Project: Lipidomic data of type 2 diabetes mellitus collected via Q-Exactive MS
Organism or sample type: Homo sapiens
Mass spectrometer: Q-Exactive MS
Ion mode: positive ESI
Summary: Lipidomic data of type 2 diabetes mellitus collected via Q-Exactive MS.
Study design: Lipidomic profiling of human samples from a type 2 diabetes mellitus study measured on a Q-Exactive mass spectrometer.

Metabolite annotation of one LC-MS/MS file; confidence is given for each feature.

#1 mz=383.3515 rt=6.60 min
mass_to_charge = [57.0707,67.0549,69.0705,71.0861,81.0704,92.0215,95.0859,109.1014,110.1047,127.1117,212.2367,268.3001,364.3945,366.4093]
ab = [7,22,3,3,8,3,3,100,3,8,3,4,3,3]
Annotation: Ion formula C24H47O3+; adduct and structure open. Class: Fatty Acyls. Estimated probability 1.00.
Peak assignments: 57.0707 = C4H9+; 67.0549 = C5H7+; 81.0704 = C6H9+; 109.1014 = C8H13+; 127.1117 = C8H15O+

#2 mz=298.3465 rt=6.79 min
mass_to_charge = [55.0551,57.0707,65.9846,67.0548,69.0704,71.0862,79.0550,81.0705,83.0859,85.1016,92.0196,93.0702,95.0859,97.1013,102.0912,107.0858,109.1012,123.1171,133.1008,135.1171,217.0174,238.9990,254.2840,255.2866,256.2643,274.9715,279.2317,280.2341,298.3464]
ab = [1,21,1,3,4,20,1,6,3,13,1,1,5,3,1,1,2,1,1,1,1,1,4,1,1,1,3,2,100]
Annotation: Ion formula C20H44N+; adduct and structure open. Estimated probability 0.96.
Peak assignments: 57.0707 = C4H9+; 69.0704 = C5H9+; 71.0862 = C5H11+; 83.0859 = C6H11+; 85.1016 = C6H13+; 97.1013 = C7H13+; 298.3464 = C20H44N+ precursor

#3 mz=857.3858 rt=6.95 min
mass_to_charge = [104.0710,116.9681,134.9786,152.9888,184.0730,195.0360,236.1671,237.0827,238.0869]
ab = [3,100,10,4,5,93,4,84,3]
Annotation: No annotation.

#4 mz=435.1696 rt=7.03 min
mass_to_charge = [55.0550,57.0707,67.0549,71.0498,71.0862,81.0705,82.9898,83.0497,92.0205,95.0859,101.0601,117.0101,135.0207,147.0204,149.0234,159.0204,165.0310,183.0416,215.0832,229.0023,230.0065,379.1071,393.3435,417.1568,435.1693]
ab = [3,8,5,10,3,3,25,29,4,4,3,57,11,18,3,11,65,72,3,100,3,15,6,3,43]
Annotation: Ion C19H33O7P2+, likely [M+H]+ of C19H32O7P2; structure open. Class: Benzene and substituted derivatives. Estimated probability 0.94.
Peak assignments: 57.0707 = C4H9+; 67.0549 = C5H7+; 71.0498 = C4H7O+; 82.9898 = H4O3P+; 83.0497 = C5H7O+; 135.0207 = C4H8O3P+; 147.0204 = C5H8O3P+; 159.0204 = C6H8O3P+; 165.0310 = C5H10O4P+; 229.0023 = C5H11O6P2+; 379.1071 = C15H25O7P2+ (loss of C4H8); 435.1693 = C19H33O7P2+ precursor
Structure candidates for C19H32O7P2 [M+H]+, most likely first: CC(C)(C)c1ccc(OP2OCC(CO)(COP(O)O)CO2)c(C(C)(C)C)c1 (in silico), p=20%; none of these, p=80%

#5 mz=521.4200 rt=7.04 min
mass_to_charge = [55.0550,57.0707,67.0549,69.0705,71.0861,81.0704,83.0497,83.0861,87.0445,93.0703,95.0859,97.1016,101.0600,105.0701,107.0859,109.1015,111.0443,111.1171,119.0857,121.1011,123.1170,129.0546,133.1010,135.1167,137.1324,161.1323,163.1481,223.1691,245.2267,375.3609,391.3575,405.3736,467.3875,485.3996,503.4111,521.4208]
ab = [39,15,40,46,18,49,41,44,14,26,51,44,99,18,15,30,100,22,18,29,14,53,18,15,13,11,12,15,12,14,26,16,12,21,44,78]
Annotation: Tentative composition C32H57O5+. This ion alone may not settle the call. Estimated probability 0.56.
Peak assignments: 55.0550 = C4H7+; 57.0707 = C4H9+; 67.0549 = C5H7+; 69.0705 = C5H9+; 71.0861 = C5H11+; 81.0704 = C6H9+; 83.0497 = C5H7O+; 83.0861 = C6H11+; 87.0445 = C4H7O2+; 93.0703 = C7H9+; 95.0859 = C7H11+; 97.1016 = C7H13+; 101.0600 = C5H9O2+; 105.0701 = C8H9+; 107.0859 = C8H11+; 109.1015 = C8H13+; 111.0443 = C6H7O2+; 111.1171 = C8H15+; 119.0857 = C9H11+; 121.1011 = C9H13+; 123.1170 = C9H15+; 129.0546 = C6H9O3+; 133.1010 = C10H13+; 135.1167 = C10H15+; 137.1324 = C10H17+; 161.1323 = C12H17+; 163.1481 = C12H19+; 223.1691 = C14H23O2+; 245.2267 = C18H29+; 391.3575 = C26H47O2+; 405.3736 = C27H49O2+; 485.3996 = C32H53O3+ (loss of 2 H2O); 503.4111 = C32H55O4+ (loss of H2O); 521.4208 = C32H57O5+ precursor

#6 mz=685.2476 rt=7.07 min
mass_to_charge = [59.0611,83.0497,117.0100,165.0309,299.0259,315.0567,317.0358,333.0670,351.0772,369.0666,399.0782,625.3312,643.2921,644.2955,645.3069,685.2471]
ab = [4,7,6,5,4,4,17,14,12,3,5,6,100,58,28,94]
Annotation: Not annotated.

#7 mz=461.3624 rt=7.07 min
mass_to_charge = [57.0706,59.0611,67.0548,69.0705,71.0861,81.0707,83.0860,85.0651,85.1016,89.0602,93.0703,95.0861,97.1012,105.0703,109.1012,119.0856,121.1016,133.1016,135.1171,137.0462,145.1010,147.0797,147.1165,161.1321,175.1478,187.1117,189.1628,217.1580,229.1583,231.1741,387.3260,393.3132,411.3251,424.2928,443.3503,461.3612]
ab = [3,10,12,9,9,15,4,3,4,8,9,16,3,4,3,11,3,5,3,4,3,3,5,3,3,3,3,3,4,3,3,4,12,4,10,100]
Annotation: Ion formula C29H49O4+; adduct and structure open. Estimated probability 0.98.
Peak assignments: 57.0706 = C4H9+; 67.0548 = C5H7+; 69.0705 = C5H9+; 71.0861 = C5H11+; 81.0707 = C6H9+; 83.0860 = C6H11+; 85.0651 = C5H9O+; 85.1016 = C6H13+; 93.0703 = C7H9+; 95.0861 = C7H11+; 97.1012 = C7H13+; 105.0703 = C8H9+; 109.1012 = C8H13+; 119.0856 = C9H11+; 121.1016 = C9H13+; 133.1016 = C10H13+; 135.1171 = C10H15+; 145.1010 = C11H13+; 147.1165 = C11H15+; 161.1321 = C12H17+; 175.1478 = C13H19+; 187.1117 = C13H15O+; 231.1741 = C16H23O+; 387.3260 = C26H43O2+ (loss of C3H6O2); 461.3612 = C29H49O4+ precursor

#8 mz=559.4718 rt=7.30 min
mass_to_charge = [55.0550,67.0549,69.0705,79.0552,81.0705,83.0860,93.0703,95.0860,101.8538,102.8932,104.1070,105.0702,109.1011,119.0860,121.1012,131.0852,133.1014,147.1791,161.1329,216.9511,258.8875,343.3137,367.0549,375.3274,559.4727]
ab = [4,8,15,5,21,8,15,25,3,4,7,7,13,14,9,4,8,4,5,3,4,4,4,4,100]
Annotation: Ion formula C36H63O4+; adduct and structure open. This ion alone may not settle the call. Estimated probability 0.92.
Peak assignments: 55.0550 = C4H7+; 67.0549 = C5H7+; 69.0705 = C5H9+; 79.0552 = C6H7+; 81.0705 = C6H9+; 83.0860 = C6H11+; 93.0703 = C7H9+; 95.0860 = C7H11+; 105.0702 = C8H9+; 109.1011 = C8H13+; 119.0860 = C9H11+; 121.1012 = C9H13+; 131.0852 = C10H11+; 133.1014 = C10H13+; 161.1329 = C12H17+; 375.3274 = C25H43O2+; 559.4727 = C36H63O4+ precursor

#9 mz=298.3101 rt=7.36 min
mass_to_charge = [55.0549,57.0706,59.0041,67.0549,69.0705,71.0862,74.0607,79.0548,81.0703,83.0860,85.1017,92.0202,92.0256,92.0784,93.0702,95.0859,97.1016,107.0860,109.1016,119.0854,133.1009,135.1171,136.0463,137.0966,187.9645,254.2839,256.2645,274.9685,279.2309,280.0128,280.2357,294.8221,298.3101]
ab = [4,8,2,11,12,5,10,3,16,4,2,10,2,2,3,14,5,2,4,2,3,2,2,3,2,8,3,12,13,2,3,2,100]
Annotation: Ion formula C19H40NO+; adduct and structure open. Estimated probability 0.99.
Peak assignments: 55.0549 = C4H7+; 57.0706 = C4H9+; 67.0549 = C5H7+; 69.0705 = C5H9+; 71.0862 = C5H11+; 74.0607 = C3H8NO+; 79.0548 = C6H7+; 81.0703 = C6H9+; 83.0860 = C6H11+; 85.1017 = C6H13+; 93.0702 = C7H9+; 95.0859 = C7H11+; 97.1016 = C7H13+; 107.0860 = C8H11+; 109.1016 = C8H13+; 135.1171 = C10H15+; 256.2645 = C16H34NO+ (loss of C3H6); 298.3101 = C19H40NO+ precursor

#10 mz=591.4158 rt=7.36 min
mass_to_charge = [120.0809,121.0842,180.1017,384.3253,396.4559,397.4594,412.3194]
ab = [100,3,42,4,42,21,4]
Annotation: Ion C37H55N2O4+, likely [M+H]+ of C37H54N2O4; structure open. Class: Carboxylic acids and derivatives. Estimated probability 0.93.
Peak assignments: 120.0809 = C8H10N+; 180.1017 = C10H14NO2+
Structure candidates for C37H54N2O4 [M+H]+, most likely first: CCCCCCCCC=CCCCCCCCC(=O)NC(Cc1ccccc1)C(=O)NC(Cc1ccccc1)C(=O)OC (in silico), p=17%; none of these, p=83%

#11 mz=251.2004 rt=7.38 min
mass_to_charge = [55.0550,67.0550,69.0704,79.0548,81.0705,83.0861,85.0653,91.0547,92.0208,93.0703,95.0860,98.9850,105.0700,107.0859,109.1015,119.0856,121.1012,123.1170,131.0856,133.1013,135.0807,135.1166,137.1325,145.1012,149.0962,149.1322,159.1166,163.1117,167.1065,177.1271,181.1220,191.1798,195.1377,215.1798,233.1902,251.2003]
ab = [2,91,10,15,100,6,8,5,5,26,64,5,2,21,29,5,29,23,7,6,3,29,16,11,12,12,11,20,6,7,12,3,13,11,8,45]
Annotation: Ion formula C16H27O2+; adduct and structure open. Class: Fatty Acyls. Estimated probability 1.00.
Peak assignments: 67.0550 = C5H7+; 69.0704 = C5H9+; 79.0548 = C6H7+; 81.0705 = C6H9+; 83.0861 = C6H11+; 85.0653 = C5H9O+; 91.0547 = C7H7+; 93.0703 = C7H9+; 95.0860 = C7H11+; 107.0859 = C8H11+; 109.1015 = C8H13+; 119.0856 = C9H11+; 121.1012 = C9H13+; 123.1170 = C9H15+; 131.0856 = C10H11+; 133.1013 = C10H13+; 135.1166 = C10H15+; 137.1325 = C10H17+; 149.0962 = C10H13O+; 149.1322 = C11H17+; 163.1117 = C11H15O+ (loss of C5H12O); 167.1065 = C10H15O2+ (loss of C6H12); 177.1271 = C12H17O+ (loss of C4H10O); 181.1220 = C11H17O2+ (loss of C5H10); 195.1377 = C12H19O2+ (loss of C4H8); 215.1798 = C16H23+ (loss of 2 H2O); 233.1902 = C16H25O+ (loss of H2O); 251.2003 = C16H27O2+ precursor

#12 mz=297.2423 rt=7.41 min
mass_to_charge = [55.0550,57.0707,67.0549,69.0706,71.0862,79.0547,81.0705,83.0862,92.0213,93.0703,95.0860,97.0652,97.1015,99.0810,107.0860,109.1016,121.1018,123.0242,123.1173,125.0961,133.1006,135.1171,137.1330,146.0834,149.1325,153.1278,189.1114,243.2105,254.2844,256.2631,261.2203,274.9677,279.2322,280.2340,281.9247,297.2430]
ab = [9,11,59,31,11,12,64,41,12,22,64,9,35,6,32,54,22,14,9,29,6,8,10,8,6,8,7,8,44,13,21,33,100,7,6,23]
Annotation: Ion formula C18H33O3+; adduct and structure open. Estimated probability 1.00.
Peak assignments: 55.0550 = C4H7+; 57.0707 = C4H9+; 67.0549 = C5H7+; 69.0706 = C5H9+; 71.0862 = C5H11+; 79.0547 = C6H7+; 81.0705 = C6H9+; 83.0862 = C6H11+; 93.0703 = C7H9+; 95.0860 = C7H11+; 97.0652 = C6H9O+; 97.1015 = C7H13+; 99.0810 = C6H11O+; 107.0860 = C8H11+; 109.1016 = C8H13+; 121.1018 = C9H13+; 123.1173 = C9H15+; 125.0961 = C8H13O+; 133.1006 = C10H13+; 135.1171 = C10H15+; 137.1330 = C10H17+; 149.1325 = C11H17+; 153.1278 = C10H17O+; 243.2105 = C18H27+ (loss of 3 H2O); 279.2322 = C18H31O2+ (loss of H2O); 297.2430 = C18H33O3+ precursor
